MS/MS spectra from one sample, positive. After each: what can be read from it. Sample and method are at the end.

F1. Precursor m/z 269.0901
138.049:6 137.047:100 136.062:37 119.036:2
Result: C10H12N4O5, seen as [M+H]+; assigned to Inosine, O=c1nc[nH]c2c1ncn2C1OC(CO)C(O)C1O. Class: Purine nucleosides. Estimated probability 0.91. RT = 31 s.
Possible structures for C10H12N4O5 [M+H]+ (probability): Inosine, O=c1nc[nH]c2c1ncn2C1OC(CO)C(O)C1O, p=0.91; other, p=0.09

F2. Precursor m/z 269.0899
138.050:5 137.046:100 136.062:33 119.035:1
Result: C10H12N4O5, seen as [M+H]+; assigned to Inosine, O=c1nc[nH]c2c1ncn2C1OC(CO)C(O)C1O. Estimated probability 0.91. RT = 32 s.
Possible structures for C10H12N4O5 [M+H]+ (probability): Inosine, O=c1nc[nH]c2c1ncn2C1OC(CO)C(O)C1O, p=0.91; other, p=0.09

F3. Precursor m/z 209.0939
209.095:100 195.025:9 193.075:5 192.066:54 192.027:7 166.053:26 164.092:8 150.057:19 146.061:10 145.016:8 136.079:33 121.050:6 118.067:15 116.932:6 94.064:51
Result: Assigned ions: 192.066 C10H10NO3+, 166.053 C8H8NO3+, 150.057 C8H8NO2+, 94.064 C6H8N+. C10H13N2O3+; most likely C10H12N2O3 as [M+H]+. No structure assigned. Estimated probability 0.95. RT = 37 s.
Possible structures for C10H12N2O3 [M+H]+ (probability): Kynurenine, Nc1ccccc1C(=O)CC(N)C(=O)O, p=0.39; other, p=0.61

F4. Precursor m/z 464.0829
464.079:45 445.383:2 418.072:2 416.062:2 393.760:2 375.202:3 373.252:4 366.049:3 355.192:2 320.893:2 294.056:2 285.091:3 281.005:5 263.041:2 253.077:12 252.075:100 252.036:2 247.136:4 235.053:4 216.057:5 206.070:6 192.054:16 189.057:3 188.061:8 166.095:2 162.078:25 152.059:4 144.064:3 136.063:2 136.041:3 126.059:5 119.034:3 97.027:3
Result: Tentative: 2-[[9-[(2S,3S,4R,5R)-3,4-dihydroxy-5-(phosphonooxymethyl)oxolan-2-yl]purin-6-yl]amino]butanedioic acid (C14H18N5O11P, [M+H]+), C1(O)C(O)C(COP(=O)(O)O)OC1n1cnc2c(NC(CC(=O)O)C(=O)O)ncnc21, or a close isomer. RT = 39 s

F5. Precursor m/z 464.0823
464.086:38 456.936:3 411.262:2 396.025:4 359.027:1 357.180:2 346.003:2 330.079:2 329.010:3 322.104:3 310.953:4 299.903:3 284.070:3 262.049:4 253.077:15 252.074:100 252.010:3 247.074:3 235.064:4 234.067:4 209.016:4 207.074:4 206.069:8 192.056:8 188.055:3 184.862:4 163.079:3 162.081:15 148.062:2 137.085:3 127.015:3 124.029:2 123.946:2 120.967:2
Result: C14H18N5O11P, [M+H]+: 2-[[9-[(2S,3S,4R,5R)-3,4-dihydroxy-5-(phosphonooxymethyl)oxolan-2-yl]purin-6-yl]amino]butanedioic acid or an isomer (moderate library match). O=C(O)CC(Nc1ncnc2c1ncn2C1OC(COP(=O)(O)O)C(O)C1O)C(=O)O. Compound class: Nucleosides, nucleotides, and analogues > Purine nucleotides. RT = 40 s

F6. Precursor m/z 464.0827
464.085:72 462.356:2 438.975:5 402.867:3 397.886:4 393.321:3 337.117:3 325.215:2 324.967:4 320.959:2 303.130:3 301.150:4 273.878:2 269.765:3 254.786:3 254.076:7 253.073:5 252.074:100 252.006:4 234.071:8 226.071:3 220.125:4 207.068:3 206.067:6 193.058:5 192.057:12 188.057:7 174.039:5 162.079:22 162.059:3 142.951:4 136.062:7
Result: C14H18N5O11P, [M+H]+: 2-[[9-[(2S,3S,4R,5R)-3,4-dihydroxy-5-(phosphonooxymethyl)oxolan-2-yl]purin-6-yl]amino]butanedioic acid or an isomer (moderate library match). O=C(O)CC(Nc1ncnc2c1ncn2C1OC(COP(=O)(O)O)C(O)C1O)C(=O)O. (Purine nucleotides). RT = 41 s

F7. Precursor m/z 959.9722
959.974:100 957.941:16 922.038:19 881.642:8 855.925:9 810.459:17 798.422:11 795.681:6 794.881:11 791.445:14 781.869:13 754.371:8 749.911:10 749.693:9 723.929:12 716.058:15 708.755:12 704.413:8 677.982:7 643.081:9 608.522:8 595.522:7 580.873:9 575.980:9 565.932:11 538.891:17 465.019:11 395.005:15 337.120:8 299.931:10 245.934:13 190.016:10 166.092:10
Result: Unknown. RT = 46 s

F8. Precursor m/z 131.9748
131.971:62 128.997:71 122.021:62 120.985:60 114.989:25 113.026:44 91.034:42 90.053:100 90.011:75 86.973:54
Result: No confident match or formula. RT = 91 s

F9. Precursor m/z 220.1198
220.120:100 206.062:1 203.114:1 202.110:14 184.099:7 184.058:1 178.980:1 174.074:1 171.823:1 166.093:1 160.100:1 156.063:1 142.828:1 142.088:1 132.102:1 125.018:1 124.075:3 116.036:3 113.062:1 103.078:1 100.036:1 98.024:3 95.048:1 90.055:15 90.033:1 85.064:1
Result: Losses: H2O (water) to 202.110, H4O2 (two waters) to 184.099. C9H17NO5, seen as [M+H]+. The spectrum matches pantothenic acid, CC(C)(CO)C(O)C(=O)NCCC(=O)O (MSI level 2). RT = 92 s

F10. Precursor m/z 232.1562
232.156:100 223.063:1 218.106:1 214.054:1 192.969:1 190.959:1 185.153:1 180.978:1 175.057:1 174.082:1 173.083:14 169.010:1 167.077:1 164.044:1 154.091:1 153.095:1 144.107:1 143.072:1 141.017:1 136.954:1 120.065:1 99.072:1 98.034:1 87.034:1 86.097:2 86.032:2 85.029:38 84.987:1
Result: Fragment formulas: 173.083 C8H13O4+, 86.097 C5H12N+, 85.029 C4H5O2+. The ion is C11H22NO4+. Class: Fatty Acyls. Estimated probability 1.00. RT = 92 s

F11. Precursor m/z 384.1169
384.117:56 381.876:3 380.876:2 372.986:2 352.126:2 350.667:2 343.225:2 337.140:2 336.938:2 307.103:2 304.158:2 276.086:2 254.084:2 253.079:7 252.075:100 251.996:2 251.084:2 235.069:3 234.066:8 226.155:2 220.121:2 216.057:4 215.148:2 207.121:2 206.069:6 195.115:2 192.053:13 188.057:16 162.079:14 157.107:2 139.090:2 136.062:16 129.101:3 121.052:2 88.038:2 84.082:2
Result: C14H17N5O8, [M+H]+: S-N6-succinyladenosine or an isomer (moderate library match). O=C(O)CC(Nc1ncnc2c1ncn2C1OC(CO)C(O)C1O)C(=O)O. RT = 92 s

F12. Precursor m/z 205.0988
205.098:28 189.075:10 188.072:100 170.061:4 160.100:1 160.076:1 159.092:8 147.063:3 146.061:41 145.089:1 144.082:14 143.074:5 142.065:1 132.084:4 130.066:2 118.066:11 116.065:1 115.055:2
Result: Main product ions: 188.072 C11H10NO2+, 146.061 C9H8NO+, 144.082 C10H10N+. [M+H]+, C11H12N2O2, NC(Cc1c[nH]c2ccccc12)C(=O)O, Tryptophan [level 2] The spectrum does not separate it from O=C(O)CNCc1c[nH]c2ccccc12. (Organoheterocyclic compounds / Indoles and derivatives). RT = 93 s

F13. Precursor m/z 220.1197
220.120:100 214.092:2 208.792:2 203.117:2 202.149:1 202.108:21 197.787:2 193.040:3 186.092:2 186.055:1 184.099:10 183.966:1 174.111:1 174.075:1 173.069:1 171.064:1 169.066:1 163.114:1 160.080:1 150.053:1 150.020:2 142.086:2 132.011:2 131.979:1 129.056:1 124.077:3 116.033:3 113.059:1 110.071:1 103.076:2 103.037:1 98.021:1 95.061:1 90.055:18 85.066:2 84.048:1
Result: The precursor loses H2O (water) to 202.108, H4O2 (two waters) to 184.099. C9H17NO5, [M+H]+: pantothenic acid or an isomer (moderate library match). C(CC(=O)O)NC(=O)C(O)C(C)(C)CO. Belongs to Organooxygen compounds. RT = 94 s

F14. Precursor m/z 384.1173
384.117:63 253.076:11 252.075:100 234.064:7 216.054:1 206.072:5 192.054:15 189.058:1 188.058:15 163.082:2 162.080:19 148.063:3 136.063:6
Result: [M+H]+ of S-N6-succinyladenosine (C14H17N5O8); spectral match. n1(C2OC(CO)C(O)C2O)cnc2c(NC(CC(=O)O)C(=O)O)ncnc21 Isomers are not excluded. Compound class: Nucleosides, nucleotides, and analogues / Purine nucleosides. RT = 94 s

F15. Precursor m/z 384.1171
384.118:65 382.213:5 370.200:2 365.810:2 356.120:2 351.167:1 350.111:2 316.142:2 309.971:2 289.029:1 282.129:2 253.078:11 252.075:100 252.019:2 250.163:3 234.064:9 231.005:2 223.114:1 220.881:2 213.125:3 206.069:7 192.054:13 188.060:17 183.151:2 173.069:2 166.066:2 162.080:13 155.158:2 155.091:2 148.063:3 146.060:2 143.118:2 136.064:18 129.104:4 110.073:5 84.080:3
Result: [M+H]+ of C14H17N5O8. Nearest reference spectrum S-N6-succinyladenosine, O=C(O)CC(Nc1ncnc2c1ncn2C1OC(CO)C(O)C1O)C(=O)O; the fit is partial, so an isomer is as likely. RT = 97 s

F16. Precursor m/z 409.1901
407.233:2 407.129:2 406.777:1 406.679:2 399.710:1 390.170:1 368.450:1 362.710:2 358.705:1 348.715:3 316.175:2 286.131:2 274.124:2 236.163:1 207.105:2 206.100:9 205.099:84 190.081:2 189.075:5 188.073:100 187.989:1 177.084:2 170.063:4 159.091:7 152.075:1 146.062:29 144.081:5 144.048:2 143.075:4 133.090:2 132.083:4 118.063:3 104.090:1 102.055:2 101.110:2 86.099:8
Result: Assigned ions: 205.099 C11H13N2O2+, 188.073 C11H10NO2+, 159.091 C10H11N2+, 146.062 C9H8NO+, 144.081 C10H10N+, 86.099 C5H12N+. The ion is C22H25N4O4+. Class: Indoles and derivatives. Estimated probability 0.99. RT = 98 s

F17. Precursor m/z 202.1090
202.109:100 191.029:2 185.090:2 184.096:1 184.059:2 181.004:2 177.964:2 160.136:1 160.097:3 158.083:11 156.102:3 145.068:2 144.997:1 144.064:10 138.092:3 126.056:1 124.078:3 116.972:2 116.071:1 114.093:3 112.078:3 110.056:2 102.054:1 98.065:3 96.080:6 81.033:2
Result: Peaks explained: 158.083 C7H12NO3+, 124.078 C7H10NO+, 114.093 C6H12NO+, 96.080 C6H10N+. C9H16NO4+; most likely C9H15NO4 as [M+H]+. No structure assigned. Class: Carboxylic acids and derivatives. Estimated probability 0.91. RT = 112 s.
Possible structures for C9H15NO4 [M+H]+ (probability): CC(=O)CC(C)NC(C(C)=O)C(=O)O (in silico), p=0.18; other, p=0.82

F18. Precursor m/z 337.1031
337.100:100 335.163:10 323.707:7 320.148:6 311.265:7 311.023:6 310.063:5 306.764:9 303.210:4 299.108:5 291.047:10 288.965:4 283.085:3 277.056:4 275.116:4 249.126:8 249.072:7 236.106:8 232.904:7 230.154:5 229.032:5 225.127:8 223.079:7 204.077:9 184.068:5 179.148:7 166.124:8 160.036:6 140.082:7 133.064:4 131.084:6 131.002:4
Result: Unassigned. RT = 136 s

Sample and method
Sample origin: Mus musculus
Acquired on: maXis
Study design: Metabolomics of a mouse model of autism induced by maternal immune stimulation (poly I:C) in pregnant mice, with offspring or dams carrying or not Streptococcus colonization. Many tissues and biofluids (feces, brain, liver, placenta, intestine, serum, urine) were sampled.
Treatment: poly I:C, Streptococcus
Material: fetal brain
Data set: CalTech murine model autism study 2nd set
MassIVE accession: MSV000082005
